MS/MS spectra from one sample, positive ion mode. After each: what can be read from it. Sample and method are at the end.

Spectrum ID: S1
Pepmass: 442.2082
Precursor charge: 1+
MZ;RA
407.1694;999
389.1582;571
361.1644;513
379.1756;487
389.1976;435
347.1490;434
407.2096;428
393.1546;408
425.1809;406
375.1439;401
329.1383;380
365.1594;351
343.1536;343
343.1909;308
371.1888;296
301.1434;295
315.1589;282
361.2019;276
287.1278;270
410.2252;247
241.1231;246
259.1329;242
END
C21H32NO9+; most likely C21H28O9 as [M+NH4]+. No structure assigned. Elutes at 6.4 min.
Fragment ions: 425.1809 = C21H29O9+ loss of NH3; 407.1694 = C21H27O8+ loss of H2O + NH3; 393.1546 = C20H25O8+ loss of CH7NO; 379.1756 = C20H27O7+ loss of CH5NO2; 375.1439 = C20H23O7+ loss of CH9NO2; 365.1594 = C19H25O7+ loss of C2H7NO2; 361.1644 = C20H25O6+ loss of CH7NO3; 347.1490 = C19H23O6+ loss of C2H9NO3; 343.1536 = C20H23O5+ loss of CH9NO4; 329.1383 = C19H21O5+; 315.1589 = C19H23O4+; 301.1434 = C18H21O4+; 259.1329 = C16H19O3+; 241.1231 = C16H17O2+

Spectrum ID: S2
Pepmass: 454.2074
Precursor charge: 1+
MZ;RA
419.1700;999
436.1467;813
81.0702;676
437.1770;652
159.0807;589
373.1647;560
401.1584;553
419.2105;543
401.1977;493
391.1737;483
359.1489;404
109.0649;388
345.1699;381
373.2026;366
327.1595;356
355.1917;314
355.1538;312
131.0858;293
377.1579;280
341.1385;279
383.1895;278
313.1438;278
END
C22H32NO9+; most likely C22H28O9 as [M+NH4]+. No structure assigned. Elutes at 6.4 min.
Fragment ions: 419.1700 = C22H27O8+ loss of H2O + NH3; 373.1647 = C21H25O6+ loss of CH7NO3; 359.1489 = C20H23O6+ loss of C2H9NO3; 355.1538 = C21H23O5+ loss of CH9NO4; 345.1699 = C20H25O5+; 341.1385 = C20H21O5+; 327.1595 = C20H23O4+; 313.1438 = C19H21O4+; 159.0807 = C11H11O+; 131.0858 = C10H11+; 109.0649 = C7H9O+; 81.0702 = C6H9+

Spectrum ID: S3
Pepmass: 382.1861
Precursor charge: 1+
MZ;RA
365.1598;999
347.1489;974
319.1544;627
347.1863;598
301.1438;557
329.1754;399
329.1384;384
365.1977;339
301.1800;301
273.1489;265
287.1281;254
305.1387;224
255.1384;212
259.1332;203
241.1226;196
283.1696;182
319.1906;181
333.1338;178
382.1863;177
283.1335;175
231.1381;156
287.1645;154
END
C19H28NO7+; most likely C19H24O7 as [M+NH4]+. No structure assigned. Elutes at 6.4 min.
Fragment ions: 382.1863 = C19H28NO7+ precursor; 365.1598 = C19H25O7+ loss of NH3; 347.1489 = C19H23O6+ loss of H2O + NH3; 333.1338 = C18H21O6+ loss of CH7NO; 329.1384 = C19H21O5+ loss of 2 H2O + NH3; 319.1544 = C18H23O5+ loss of CH5NO2; 305.1387 = C17H21O5+ loss of C2H7NO2; 301.1438 = C18H21O4+ loss of CH7NO3; 287.1645 = C18H23O3+ loss of CH5NO4; 287.1281 = C17H19O4+ loss of C2H9NO3; 283.1335 = C18H19O3+ loss of CH9NO4; 273.1489 = C17H21O3+; 259.1332 = C16H19O3+; 255.1384 = C17H19O2+; 241.1226 = C16H17O2+; 231.1381 = C15H19O2+

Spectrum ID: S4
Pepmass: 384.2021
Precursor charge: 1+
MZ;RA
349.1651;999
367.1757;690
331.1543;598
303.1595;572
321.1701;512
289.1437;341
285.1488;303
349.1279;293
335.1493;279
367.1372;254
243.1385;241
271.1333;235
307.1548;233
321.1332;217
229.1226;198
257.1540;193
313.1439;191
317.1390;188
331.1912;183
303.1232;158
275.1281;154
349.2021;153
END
C19H30NO7+; most likely C19H26O7 as [M+NH4]+. No structure assigned. Elutes at 6.4 min.
Fragment ions: 367.1757 = C19H27O7+ loss of NH3; 349.1651 = C19H25O6+ loss of H2O + NH3; 335.1493 = C18H23O6+ loss of CH7NO; 331.1543 = C19H23O5+ loss of 2 H2O + NH3; 321.1701 = C18H25O5+ loss of CH5NO2; 321.1332 = C17H21O6+ loss of C2H9NO; 317.1390 = C18H21O5+ loss of CH9NO2; 313.1439 = C19H21O4+ loss of H9NO3; 307.1548 = C17H23O5+ loss of C2H7NO2; 303.1595 = C18H23O4+ loss of CH7NO3; 303.1232 = C17H19O5+ loss of C2H11NO2; 289.1437 = C17H21O4+ loss of C2H9NO3; 285.1488 = C18H21O3+ loss of CH9NO4; 275.1281 = C16H19O4+; 271.1333 = C17H19O3+; 257.1540 = C17H21O2+; 243.1385 = C16H19O2+

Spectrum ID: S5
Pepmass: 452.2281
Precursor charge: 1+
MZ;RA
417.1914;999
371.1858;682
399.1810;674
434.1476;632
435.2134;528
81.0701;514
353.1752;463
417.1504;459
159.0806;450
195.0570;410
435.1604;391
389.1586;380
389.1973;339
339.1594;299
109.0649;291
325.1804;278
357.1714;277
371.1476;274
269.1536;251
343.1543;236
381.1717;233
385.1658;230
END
C23H34NO8+; most likely C23H30O8 as [M+NH4]+. No structure assigned. Elutes at 6.4 min.
Fragment ions: 417.1914 = C23H29O7+ loss of H2O + NH3; 399.1810 = C23H27O6+ loss of 2 H2O + NH3; 389.1973 = C22H29O6+ loss of CH5NO2; 385.1658 = C22H25O6+ loss of CH9NO2; 371.1858 = C22H27O5+ loss of CH7NO3; 353.1752 = C22H25O4+ loss of CH9NO4; 343.1543 = C20H23O5+; 339.1594 = C21H23O4+; 325.1804 = C21H25O3+; 269.1536 = C18H21O2+; 159.0806 = C11H11O+; 109.0649 = C7H9O+; 81.0701 = C6H9+

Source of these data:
Source given for the study: Ocean Environmental Samples
MS platform: Q Exactive
Method: Q Exactive LC-MS
Study: 220420 PlumesBlooms EnvMetabOrbi
